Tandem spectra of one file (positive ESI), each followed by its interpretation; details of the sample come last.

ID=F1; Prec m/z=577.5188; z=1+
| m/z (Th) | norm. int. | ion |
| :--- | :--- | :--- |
| 577.520 | 100 | C37H69O4+ precursor |
| 57.071 | 32 | C4H9+ |
| 81.071 | 30 | C6H9+ |
| 67.055 | 27 | C5H7+ |
| 69.071 | 24 | C5H9+ |
| 95.086 | 22 | C7H11+ |
| 83.086 | 21 | C6H11+ |
| 71.086 | 18 | C5H11+ |
| 55.055 | 15 | C4H7+ |
| 109.102 | 14 | C8H13+ |
| 85.102 | 11 | C6H13+ |
| 97.102 | 10 | C7H13+ |
| 93.071 | 8 | C7H9+ |
| 239.237 | 7 | C16H31O+ |
| 79.055 | 7 | C6H7+ |
| 121.102 | 6 | C9H13+ |
| 107.086 | 5 | C8H11+ |
| 265.251 | 4 |  |
Tentative composition C37H69O4+. Observed at 316 s.

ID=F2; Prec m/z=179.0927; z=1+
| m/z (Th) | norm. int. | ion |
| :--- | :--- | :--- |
| 137.083 | 100 | C6H9N4+ (C2H2O lost) |
| 179.093 | 33 | C8H11N4O+ precursor |
| 56.014 | 32 | C2H2NO+ |
| 95.061 | 29 | C5H7N2+ (C3H4N2O lost) |
| 97.040 | 15 | C4H5N2O+ (C4H6N2 lost) |
| 68.050 | 11 | C4H6N+ |
| 110.072 | 10 | C5H8N3+ (C3H3NO lost) |
| 120.056 | 9 | C6H6N3+ (C2H5NO lost) |
| 96.056 | 8 | C4H6N3+ (C4H5NO lost) |
| 125.016 | 8 |  |
| 69.045 | 6 | C3H5N2+ |
| 138.103 | 5 |  |
| 83.061 | 5 | C4H7N2+ (C4H4N2O lost) |
| 138.067 | 4 | C6H8N3O+ (C2H3N lost) |
| 56.050 | 4 |  |
| 124.087 | 4 |  |
| 122.071 | 3 |  |
| 161.083 | 3 |  |
Composition C8H11N4O+; not identified further. (p = 1.00). Observed at 316 s.

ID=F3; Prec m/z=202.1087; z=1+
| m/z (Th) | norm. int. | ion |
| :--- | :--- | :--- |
| 161.083 | 100 | C8H9N4+ (C2H3N lost) |
| 202.109 | 58 | C10H12N5+ precursor |
| 120.056 | 23 | C6H6N3+ (C4H6N2 lost) |
| 179.093 | 15 |  |
| 93.045 | 10 | C5H5N2+ |
| 134.072 | 9 | C7H8N3+ (C3H4N2 lost) |
| 79.030 | 9 | C4H3N2+ |
| 162.090 | 6 |  |
| 175.098 | 5 | C9H11N4+ (HCN lost) |
| 121.064 | 5 |  |
| 68.050 | 3 |  |
Composition C10H12N5+; not identified further. (p = 0.99). Observed at 316 s.

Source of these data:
Instrument: Q Exactive Plus
Run type: blank
Method: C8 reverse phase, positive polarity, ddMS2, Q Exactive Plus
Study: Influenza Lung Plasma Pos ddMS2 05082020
